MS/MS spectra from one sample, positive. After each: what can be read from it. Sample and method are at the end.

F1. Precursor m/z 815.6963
86.0980: 10
183.9703: 7
184.0726: 100
185.0710: 12
186.0767: 11
248.8960: 10
266.9044: 10
288.9342: 8
288.9748: 8
302.1552: 8
302.9574: 8
324.9465: 8
365.2848: 6 <C26H37O+>
393.2105: 7
414.2216: 9
423.9391: 10
485.3019: 6
503.9889: 7
507.3235: 7
521.7930: 9
528.0964: 6
548.2476: 7
549.3093: 8
563.8848: 7
607.6825: 9 <C41H87N2+>
611.9532: 6
612.6369: 6 <C43H82N+>
645.7222: 7 <C46H93+ loss of CH3N2O6P>
668.7455: 11
698.7669: 8
699.6710: 6
710.2744: 7
749.9969: 6
758.8912: 9
768.6368: 6
771.4943: 10
Which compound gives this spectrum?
Fragments are those of a sphingomyelin. Mass fits SM 42:1;O2, C47H95N2O6P, as [M+H]+. tR 13.5 min.

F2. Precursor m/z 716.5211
81.0679: 8
95.0845: 6 <C7H11+>
97.0945: 6
109.0959: 12
111.1152: 6 <C8H15+>
121.0991: 6
125.0973: 7
135.1199: 8
137.1356: 7
141.1686: 7
163.1392: 7
169.1604: 7
184.0742: 17
198.0591: 7
207.1726: 8 <C14H23O+>
239.2353: 9 <C16H31O+>
245.2277: 12 <C18H29+>
257.2473: 7 <C16H33O2+>
263.2355: 15 <C18H31O+>
265.2510: 10 <C18H33O+>
277.1428: 7 <C16H21O4+>
284.8030: 6
285.8137: 7
297.2650: 6
312.2552: 7
454.2995: 7
462.4939: 7
479.6909: 6
559.2493: 7
575.5049: 100 <C37H67O4+ loss of C2H8NO4P>
575.9761: 6
576.5039: 49
577.5206: 41 <C37H69O4+ loss of C2H6NO4P>
577.6280: 6
578.5242: 20
579.5237: 11
Which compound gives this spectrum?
Composition C39H75NO8P+; not identified further. Confidence 0.98. tR 13.2 min.

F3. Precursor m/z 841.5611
184.0722: 9
309.1624: 5 <C24H21+>
420.2797: 12
421.2846: 100
422.2877: 32
423.2894: 5
Best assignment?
Composition C54H73N4O4+; not identified further. Confidence 0.97. tR 10.4 min.

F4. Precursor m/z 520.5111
63.0665: 5
85.0997: 6 <C6H13+>
123.0916: 6
123.1159: 7 <C9H15+>
216.9164: 8
219.2237: 7
226.9489: 5
242.2713: 6
247.1658: 6
252.2676: 15 <C17H34N+>
256.2610: 6 <C16H34NO+>
264.2700: 100 <C18H34N+>
264.8635: 5
265.2717: 19
266.8471: 6
268.3071: 5
270.3136: 9 <C18H40N+>
271.3143: 7
279.2561: 5
282.2788: 15 <C18H36NO+>
283.2884: 6
284.3081: 7
381.3360: 5
389.2646: 6
404.9305: 10
416.1839: 7
421.2236: 6
461.0011: 7
502.4883: 5
506.5473: 7
507.5457: 5
517.3232: 6
517.4769: 6
518.3772: 6
518.5257: 7
518.5718: 6
Identity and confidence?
Cer 18:1;O2/16:0, C34H67NO3, [M+H-H2O]+; ceramide by its class-specific fragments. tR 12.6 min.

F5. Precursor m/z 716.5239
93.0660: 7
109.0962: 8
111.1153: 12 <C8H15+>
114.0895: 6 <C6H12NO+>
119.0840: 7 <C9H11+>
123.1133: 13
127.1111: 6 <C8H15O+>
135.1179: 7
149.1265: 6
165.1260: 7 <C11H17O+>
176.0658: 6
184.0733: 17
222.2266: 7
232.9043: 6
235.9448: 7
239.2330: 18
243.0726: 7
243.9350: 7
254.2849: 7 <C17H36N+>
263.2390: 10
265.3127: 8
281.2287: 7
306.2831: 8
313.2729: 15 <C19H37O3+>
319.2596: 6 <C21H35O2+>
336.9308: 8
337.2755: 6
338.2749: 6
380.9625: 6
458.6980: 7
522.7025: 6
573.3137: 7
575.5032: 100 <C37H67O4+ loss of C2H8NO4P>
576.5049: 29
577.5182: 58 <C37H69O4+ loss of C2H6NO4P>
578.5234: 17
Identity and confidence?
Composition C39H75NO8P+; not identified further. Confidence 0.99. tR 13.1 min.

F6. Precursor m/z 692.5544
102.0723: 11
121.0791: 13
125.1040: 12
127.1489: 11 <C9H19+>
136.0782: 15
151.1087: 12
184.0714: 100
185.0780: 11
195.0049: 12 <C5H8O6P+>
210.1993: 12
239.1429: 14 <C17H19O+>
252.1965: 10 <C15H26NO2+>
264.2770: 13
270.1846: 11 <C18H24NO+>
272.2601: 10
279.2515: 13
285.2427: 12 <C17H33O3+>
296.2445: 12
309.2836: 15
355.2449: 14
377.2036: 13
379.1945: 11
456.3967: 11
489.5104: 13
492.3645: 13
533.3809: 10
537.2443: 10
549.5080: 10
550.5068: 11
551.4908: 19
577.5229: 16
580.0240: 10
636.5614: 10 <C36H79NO5P+ loss of C2O2>
643.5165: 11
689.4890: 19
690.5020: 22
What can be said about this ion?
Level 3: PC O-30:0 | C38H78NO7P | [M+H]+. tR 9.4 min.

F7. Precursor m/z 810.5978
137.0934: 5
146.9999: 4
158.0881: 5
183.9944: 6
184.0710: 100
185.0692: 18
198.1234: 5 <C7H21NO3P+>
207.9945: 6
275.0090: 6 <C13H8O5P+>
395.2744: 5
493.3483: 6
495.4478: 5
496.3154: 4 <C27H47NO5P+>
508.2906: 5
511.4056: 5
547.3214: 6
570.7163: 4
597.4982: 4
601.5234: 5
605.5546: 5
618.5054: 4 <C38H68NO5+ loss of C8H17O3P>
623.5086: 7
625.5031: 6
626.5179: 5
646.5504: 5
671.4723: 5
679.4490: 4
705.8887: 4
722.4681: 6
749.5154: 6
750.5114: 8
751.4996: 9
753.6591: 5
807.7225: 5
808.5845: 15
810.5955: 8 <C46H85NO8P+ (precursor)>
What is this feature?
phosphatidylcholine; PC 38:4; C46H84NO8P; [M+H]+. Sum composition; the individual chains are not resolved. tR 11.9 min.

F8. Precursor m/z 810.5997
63.0063: 8 <CH3O3+>
86.0944: 11
181.0540: 8
184.0712: 100
185.0789: 11 <C9H13O4+>
211.0390: 10 <C13H7O3+>
215.1012: 15
252.1337: 8 <C10H23NO4P+>
270.9140: 12
272.8544: 8
335.2067: 8
338.2854: 11 <C24H36N+>
358.9792: 8
404.9850: 12
448.8272: 10
459.2537: 10
460.2613: 12
477.9036: 8
493.1504: 9
497.7298: 12
498.2533: 11
499.2566: 12
500.2342: 10
518.3276: 12
546.3552: 8 <C28H53NO7P+>
552.2534: 12
552.5197: 10
672.6172: 13
681.0831: 10
707.2900: 13
708.1519: 9
715.5345: 11
771.2849: 8
806.5922: 11
808.5751: 10
810.5997: 12 <C46H85NO8P+ (precursor)>
Identity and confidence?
Lipid: PC 38:4 (C46H84NO8P, [M+H]+). tR 6.8 min.

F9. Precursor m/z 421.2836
235.0870: 5 <C15H11N2O+ loss of C12H26O>
239.0812: 8 <C14H11N2O2+ loss of C13H26>
251.0808: 100 <C15H11N2O2+ loss of C12H26>
251.1226: 6
252.0845: 19
253.0912: 7
279.1101: 6 <C17H15N2O2+ loss of C10H22>
308.1497: 5
309.1574: 11 <C19H21N2O2+ loss of C8H16>
310.1642: 6
350.1998: 10
421.2832: 4 <C27H37N2O2+ (precursor)>
Identity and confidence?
Likely formula C27H36N2O2 ([M+H]+, ion C27H37N2O2+). Likely class: Anthracenes. Confidence 0.94. tR 10.3 min.
Chance of each structure for C27H36N2O2 [M+H]+: CCCCCCCCNc1ccc(NCCCCC)c2c1C(=O)c1ccccc1C2=O (in silico), p=0.12; 1-(2-ethylhexylamino)-4-(pentylamino)anthracene-9,10-dione, CCCCCNc1ccc(NCC(CC)CCCC)c2c1C(=O)c1ccccc1C2=O, p=0.09; none of these, p=0.79

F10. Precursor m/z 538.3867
90.0641: 11
95.0869: 11
105.0693: 9 <C8H9+>
111.1129: 10
123.1161: 20 <C9H15+>
125.0928: 10
128.9529: 10
184.0727: 11
184.2103: 12
203.9264: 8
226.8759: 12
231.1173: 8
254.2494: 7
267.3038: 12 <C19H39+>
281.2914: 11
282.2824: 10
310.3472: 10 <C21H44N+>
312.9335: 9
323.3287: 10 <C22H43O+>
334.1807: 8
341.3484: 11
366.3837: 10
367.3771: 8
380.3022: 9
388.4630: 14
397.1659: 8
397.3694: 100 <C25H49O3+ loss of C2H8NO4P>
397.4234: 12
397.4670: 8
398.3705: 24
404.1648: 15
425.2127: 7
437.1830: 8
456.1885: 8
519.2575: 7
536.2677: 12
Best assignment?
Composition C27H57NO7P+; not identified further. Likely class: Glycerophospholipids. Confidence 0.96. tR 8.7 min.

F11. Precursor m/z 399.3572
95.0805: 10
110.9684: 7
121.0221: 8
121.0593: 7 <C3H9N2O3+>
124.1164: 13
134.1004: 12
137.1283: 9
140.9961: 10
146.1023: 9
147.1662: 10
157.0974: 11 <C7H13N2O2+>
162.9792: 7
164.9238: 11
177.0188: 6
179.1835: 6
184.0753: 6
190.1305: 7
203.0530: 8
231.1308: 9
295.8475: 6
296.2944: 100 <C19H38NO+ loss of C4H9NO2>
297.0180: 12
297.2987: 27
304.1901: 6
306.0616: 5
309.2205: 6
321.2160: 8
339.1446: 4
343.1650: 7
361.3175: 6
380.3176: 9
396.1918: 6
Identity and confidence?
Likely formula C23H46N2O3 ([M+H]+, ion C23H47N2O3+). Confidence 0.97. tR 6.7 min.
Chance of each structure for C23H46N2O3 [M+H]+: pendecamaine, CCCCCCCCCCCCCCCC(=O)NCCC[N+](C)(C)CC(=O)[O-], p=0.50; none of these, p=0.50

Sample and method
Study organism: Homo sapiens
Instrument: maXis
Preparation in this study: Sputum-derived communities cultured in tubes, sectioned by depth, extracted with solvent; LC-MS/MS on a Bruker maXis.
Material: sputum culture section
Data set: 3D WinCF Tubes
